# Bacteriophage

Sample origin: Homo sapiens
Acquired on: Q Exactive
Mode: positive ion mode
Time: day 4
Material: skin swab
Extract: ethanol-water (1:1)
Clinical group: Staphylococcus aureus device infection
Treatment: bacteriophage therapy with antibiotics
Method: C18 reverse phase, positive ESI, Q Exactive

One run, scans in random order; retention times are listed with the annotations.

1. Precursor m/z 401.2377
89.0598: 100.0 C4H9O2+
133.0858: 62.3 C6H13O3+
101.0598: 23.2 C5H9O2+
145.0860: 19.7 C7H13O3+
57.0340: 14.8 C3H5O+
87.0443: 7.4 C4H7O2+
177.1121: 7.3 C8H17O4+
151.0964: 6.4 C6H15O4+
195.1228: 5.0 C8H19O5+
59.0496: 3.3
107.0699: 3.3
189.1124: 2.9
163.0964: 2.2
167.0711: 2.1
99.0439: 2.0
123.0439: 1.9
239.1484: 1.9
251.1500: 1.8
ID: Likely formula C17H36O10 ([M+H]+, ion C17H37O10+). (p = 1.00). Eluted at 2.2 min.
Chance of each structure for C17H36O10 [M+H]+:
OCCOCCOCCOCCOCC(O)COCCOCCOCCO (in silico) (0.08)
OCCOCCOCCOCCOCC(CO)OCCOCCOCCO (in silico) (0.03)
not listed (0.89)

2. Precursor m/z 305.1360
305.1359: 100.0 C15H22NaO5+ precursor
135.0805: 10.9 C9H11O+
287.1640: 7.6
107.0854: 6.7 C8H11+
145.1015: 4.9 C11H13+
123.0804: 4.9 C8H11O+
109.0647: 3.9 C7H9O+
131.0853: 3.9 C10H11+
149.0957: 3.7 C10H13O+
151.0750: 3.5 C9H11O2+
259.1700: 3.4
161.0956: 3.2 C11H13O+
133.1012: 3.2 C10H13+
147.1167: 3.2 C11H15+
159.1167: 3.2 C12H15+
71.0495: 3.2 C4H7O+
287.1315: 3.0
119.0855: 3.0 C9H11+
ID: Likely formula C15H22O5 ([M+Na]+, ion C15H22NaO5+). (p = 0.94). Eluted at 3.2 min.
Chance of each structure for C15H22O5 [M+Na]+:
artemisinin, CC1CCC2C(C)C(=O)OC3OC4(C)CCC1C32OO4 (0.08)
Scirpentriol, CC1=CC2OC3C(O)C(O)C(C)(C2(CO)CC1)C31CO1 (0.03)
CC(C=CC1(O)C2(C)COC1(C)CC(O)C2)=CC(=O)O (0.03)
not listed (0.86)

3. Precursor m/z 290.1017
126.0548: 100.0 C6H8NO2+
290.1021: 32.9 C15H16NO5+ precursor
123.0439: 28.4 C7H7O2+
165.0551: 21.5 C9H9O3+
119.0491: 14.9 C8H7O+
147.0441: 12.6 C9H7O2+
139.0396: 5.3 C7H7O3+
185.1472: 4.4
ID: Likely formula C15H15NO5 ([M+H]+, ion C15H16NO5+). (p = 0.88). Eluted at 0.8 min.
Chance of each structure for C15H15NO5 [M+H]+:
Cc1c(O)c(=O)ccn1C(Cc1ccc(O)cc1)C(=O)O (0.30)
Cc1cc(O)cc(=O)n1C(Cc1ccc(O)cc1)C(=O)O (in silico) (0.08)
not listed (0.62)

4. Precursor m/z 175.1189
70.0654: 100.0 C4H8N+
175.1188: 84.9 C6H15N4O2+ precursor
116.0705: 72.1 C5H10NO2+
60.0560: 68.1
147.0500: 29.1
130.0974: 26.0 C5H12N3O+
158.0923: 24.0 C6H12N3O2+
103.0239: 20.8
165.0607: 20.7
121.0344: 13.3
112.0868: 8.9 C5H10N3+
56.9652: 8.6
72.0810: 8.4 C4H10N+
119.0185: 7.1
84.9597: 6.3
133.0343: 6.2
112.0755: 6.2
157.1083: 5.0 C6H13N4O+
ID: Likely formula C6H14N4O2 ([M+H]+, ion C6H15N4O2+). (p = 0.98). Eluted at 0.3 min.
Chance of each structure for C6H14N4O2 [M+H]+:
Arginine, NC(N)=NCCCC(N)C(=O)O (0.49)
not listed (0.51)

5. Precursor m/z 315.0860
163.0390: 100.0 C9H7O3+
123.0439: 85.2 C7H7O2+
147.0439: 22.8 C9H7O2+
165.0546: 15.1 C9H9O3+
283.0937: 9.1
315.0862: 8.3 C17H15O6+ precursor
183.0999: 8.1
ID: The ion is C17H15O6+. (p = 1.00). Eluted at 0.6 min.

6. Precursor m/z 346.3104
105.0699: 100.0 C8H9+
346.3107: 80.6 C23H40NO+ precursor
122.0964: 75.7 C8H12N+
57.0704: 4.7 C4H9+
71.0858: 4.2 C5H11+
242.2489: 4.0
ID: Likely formula C23H39NO ([M+H]+, ion C23H40NO+). Likely class: Fatty Acyls. (p = 0.99). Eluted at 6.8 min.
Chance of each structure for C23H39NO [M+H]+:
N-(2-phenylethyl)pentadecanamide, CCCCCCCCCCCCCCC(=O)NCCc1ccccc1 (0.05)
not listed (0.95)

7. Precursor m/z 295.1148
295.1152: 100.0 C11H15N6O4+ precursor
120.0807: 18.5 C8H10N+
166.0861: 12.1
84.0447: 5.8 C4H6NO+
136.0760: 5.4 C8H10NO+
277.1056: 4.1
139.0389: 3.8 C7H7O3+
204.9956: 3.8
81.9603: 3.3
173.0797: 3.3
113.8869: 3.2
83.0858: 2.9 C6H11+
232.0974: 2.9
ID: Formula only (level 4): C11H14N6O4, [M+H]+. Eluted at 1.3 min.

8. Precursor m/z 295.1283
295.1282: 100.0 C14H19N2O5+ precursor
139.0500: 45.1 C6H7N2O2+
97.0648: 20.9 C6H9O+
120.0806: 17.4 C8H10N+
277.1209: 15.4
95.0492: 12.0 C6H7O+
139.0749: 8.2 C8H11O2+
99.0438: 8.2 C5H7O2+
85.0647: 7.6 C5H9O+
149.0786: 7.5
121.0397: 6.9 C6H5N2O+
195.0839: 6.2
71.0497: 5.7 C4H7O+
269.7993: 5.6
54.9624: 5.3
89.8709: 4.8
ID: Likely formula C14H18N2O5 ([M+H]+, ion C14H19N2O5+). (p = 0.74). Eluted at 0.5 min.

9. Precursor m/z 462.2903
89.0597: 100.0 C4H9O2+
133.0858: 73.7 C6H13O3+
101.0596: 20.9
145.0858: 19.5
445.2649: 16.4 C19H41O11+
177.1122: 13.3 C8H17O4+
87.0441: 11.0 C4H7O2+
189.1117: 7.1
57.0340: 6.8
195.1225: 6.8
107.0698: 3.4
239.1493: 3.4
131.0704: 3.0 C6H11O3+
207.1229: 2.8
59.0494: 2.7
251.1498: 2.7
151.0963: 2.6
83.0493: 2.0
ID: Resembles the [M+NH4]+ spectrum of undecaethylene glycol (OCCOCCOCCOCCOCCOCCOCCOCCOCCOCCOCCO, m/z 520.3328); the precursor differs by -C3H6O. Likely C19H40O11, observed as [M+NH4]+. The link is tentative. Eluted at 2.4 min.

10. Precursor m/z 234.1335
188.1281: 100.0 C9H18NO3+
132.1018: 23.2 C6H14NO2+
234.1336: 20.0 C10H20NO5+ precursor
86.0965: 19.6 C5H12N+
128.1066: 19.2 C7H14NO+
172.9523: 17.7
174.1129: 13.0 C8H16NO3+
216.0894: 9.3
102.0548: 9.2 C4H8NO2+
156.1019: 9.2 C8H14NO2+
170.1176: 8.8 C9H16NO2+
88.0392: 8.7 C3H6NO2+
198.1122: 7.9 C10H16NO3+
190.9623: 6.5
144.1018: 6.4 C7H14NO2+
70.0654: 5.9 C4H8N+
142.0500: 5.6
103.0391: 5.4 C4H7O3+
ID: Likely formula C10H19NO5 ([M+H]+, ion C10H20NO5+). Likely class: Carboxylic acids and derivatives. (p = 0.93). Eluted at 0.4 min.
Chance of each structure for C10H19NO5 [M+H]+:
CC(C)CC(NCC(O)CC(=O)O)C(=O)O (in silico) (0.16)
CC(C)CC(NCCC(O)C(=O)O)C(=O)O (0.11)
not listed (0.73)

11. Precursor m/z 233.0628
233.0626: 100.0 C7H14NaO7+ precursor
201.0369: 24.3 C6H10NaO6+
143.0189: 20.2 C2H7O7+
161.0295: 19.8
119.0188: 5.0
98.9752: 3.5
173.0293: 3.5
72.0810: 3.0
215.0553: 2.8
116.9856: 2.8
133.0338: 2.7
56.9651: 2.3
147.0137: 2.3
190.9859: 2.1
163.0270: 2.1
155.0186: 2.0 C3H7O7+
73.0285: 2.0 C3H5O2+
177.0068: 2.0
ID: Likely formula C7H14O7 ([M+Na]+, ion C7H14NaO7+). Likely class: Organooxygen compounds. (p = 0.95). Eluted at 0.3 min.
Chance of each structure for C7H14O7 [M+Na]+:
1-methoxycyclohexane-1,2,3,4,5,6-hexol, COC1(O)C(O)C(O)C(O)C(O)C1O (0.19)
6-(hydroxymethyl)-2-methoxyoxane-2,3,4,5-tetrol, COC1(O)OC(CO)C(O)C(O)C1O (0.09)
6-(hydroxymethyl)-6-methoxyoxane-2,3,4,5-tetrol, COC1(CO)OC(O)C(O)C(O)C1O (0.04)
2-(hydroxymethyl)-6-methoxyoxane-2,3,4,5-tetrol, COC1OC(O)(CO)C(O)C(O)C1O (0.04)
not listed (0.64)

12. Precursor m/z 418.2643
89.0598: 100.0 C4H9O2+
133.0858: 71.2 C6H13O3+
101.0597: 28.7 C5H9O2+
401.2392: 22.7 C17H37O10+
145.0859: 22.6 C7H13O3+
177.1120: 12.2 C8H17O4+
87.0441: 11.8 C4H7O2+
57.0341: 7.4 C3H5O+
189.1123: 7.4 C9H17O4+
195.1227: 6.5 C8H19O5+
151.0968: 5.9 C6H15O4+
107.0700: 5.8 C4H11O3+
163.0972: 4.8 C7H15O4+
131.0699: 4.1 C6H11O3+
239.1476: 3.7
103.0390: 3.2
313.1876: 3.0
59.0496: 2.6
ID: Likely formula C17H36O10 ([M+NH4]+, ion C17H40NO10+). Likely class: Glycerolipids. (p = 0.99). Eluted at 2.2 min.
Chance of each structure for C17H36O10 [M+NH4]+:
OCCOCCOCCOCCOCCOCC(O)COCCOCCO (in silico) (0.08)
OCCOCCOCCOCCOCC(O)COCCOCCOCCO (in silico) (0.07)
not listed (0.85)

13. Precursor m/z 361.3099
69.0702: 100.0 C5H9+
109.1013: 86.5 C8H13+
71.0858: 86.3 C5H11+
95.0854: 84.8 C7H11+
57.0704: 81.4 C4H9+
161.1326: 79.3 C12H17+
97.1011: 70.8 C7H13+
107.0854: 67.6 C8H11+
85.1013: 66.8 C6H13+
81.0700: 60.1 C6H9+
83.0857: 59.2 C6H11+
121.1011: 58.9 C9H13+
133.1012: 58.3 C10H13+
147.1169: 58.0 C11H15+
93.0699: 48.5 C7H9+
135.1167: 45.5 C10H15+
149.1321: 43.7 C11H17+
301.2873: 43.4
ID: Ion formula probably C24H41O2+. (p = 0.77). Eluted at 6.7 min.

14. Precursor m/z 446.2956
89.0598: 100.0 C4H9O2+
133.0859: 70.9 C6H13O3+
401.2380: 40.2 C17H37O10+
101.0597: 24.3 C5H9O2+
145.0859: 16.0 C7H13O3+
177.1121: 14.4 C8H17O4+
284.1695: 8.8 C11H26NO7+
87.0438: 8.5 C4H7O2+
195.1232: 6.9 C8H19O5+
57.0340: 6.5 C3H5O+
189.1126: 6.2 C9H17O4+
151.0961: 5.6 C6H15O4+
333.8179: 4.7
ID: Likely formula C19H40O10 ([M+NH4]+, ion C19H44NO10+). (p = 0.96). Eluted at 2.2 min.

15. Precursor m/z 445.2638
89.0597: 100.0 C4H9O2+
133.0858: 67.0 C6H13O3+
101.0597: 18.0 C5H9O2+
145.0858: 12.3 C7H13O3+
87.0443: 8.0 C4H7O2+
177.1120: 7.5 C8H17O4+
57.0339: 6.2 C3H5O+
195.1229: 2.8
219.0177: 2.6
239.1491: 2.4
107.0701: 2.2
189.1122: 2.2
237.0268: 2.1
151.0966: 1.9
207.1229: 1.8
377.7769: 1.5
99.0442: 1.5
171.1015: 1.5
ID: Likely formula C19H40O11 ([M+H]+, ion C19H41O11+). Likely class: Glycerolipids. (p = 0.98). Eluted at 2.4 min.

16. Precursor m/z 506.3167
89.0598: 100.0 C4H9O2+
133.0858: 80.8 C6H13O3+
101.0597: 14.9 C5H9O2+
87.0442: 14.8 C4H7O2+
177.1116: 12.5 C8H17O4+
145.0861: 11.4 C7H13O3+
57.0340: 7.6 C3H5O+
489.2930: 7.5
189.1120: 6.9 C9H17O4+
195.1220: 4.0
239.1491: 3.3
99.0443: 3.3
131.0704: 2.3
107.0705: 2.3
177.1349: 2.3
357.8713: 2.1
73.0651: 2.0
151.0078: 2.0
ID: Likely formula C21H44O12 ([M+NH4]+, ion C21H48NO12+). (p = 0.99). Eluted at 2.5 min.
Chance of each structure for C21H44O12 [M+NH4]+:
OCCOCCOCCOCCOCCOCC(O)COCCOCCOCCOCCO (in silico) (0.06)
OCCOCCOCCOCCOCCOCCOCC(O)COCCOCCOCCO (in silico) (0.06)
not listed (0.88)

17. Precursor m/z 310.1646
99.0804: 100.0 C6H11O+
200.1068: 99.2 C13H14NO+
218.1175: 88.3 C13H16NO2+
120.0444: 79.0 C7H6NO+
232.1333: 68.6 C14H18NO2+
81.0700: 42.6 C6H9+
57.0340: 22.4 C3H5O+
310.1650: 19.6 C16H24NO5+ precursor
292.1541: 17.0 C16H22NO4+
190.0863: 15.3 C11H12NO2+
182.0965: 12.3 C13H12N+
278.1386: 12.0 C15H20NO4+
152.0705: 10.8 C8H10NO2+
250.1436: 9.6 C14H20NO3+
97.0649: 8.0 C6H9O+
176.0706: 7.3 C10H10NO2+
79.0543: 6.4 C6H7+
158.0600: 6.0 C10H8NO+
ID: The ion is C16H24NO5+. Likely class: Benzene and substituted derivatives. (p = 1.00). Eluted at 4.4 min.

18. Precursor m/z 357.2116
89.0598: 100.0 C4H9O2+
133.0857: 59.6 C6H13O3+
101.0599: 33.0 C5H9O2+
145.0859: 31.2 C7H13O3+
57.0340: 20.9 C3H5O+
339.1807: 9.0
280.8197: 7.9
354.4046: 7.6
152.0611: 7.0
268.0710: 6.8
151.0973: 6.7 C6H15O4+
152.9408: 6.2
153.8241: 5.8
ID: Likely formula C15H32O9 ([M+H]+, ion C15H33O9+). Likely class: Glycerolipids. (p = 0.97). Eluted at 1.9 min.
Chance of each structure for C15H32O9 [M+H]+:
1,3-bis[2-[2-(2-hydroxyethoxy)ethoxy]ethoxy]propan-2-ol, OCCOCCOCCOCC(O)COCCOCCOCCO (0.16)
not listed (0.84)
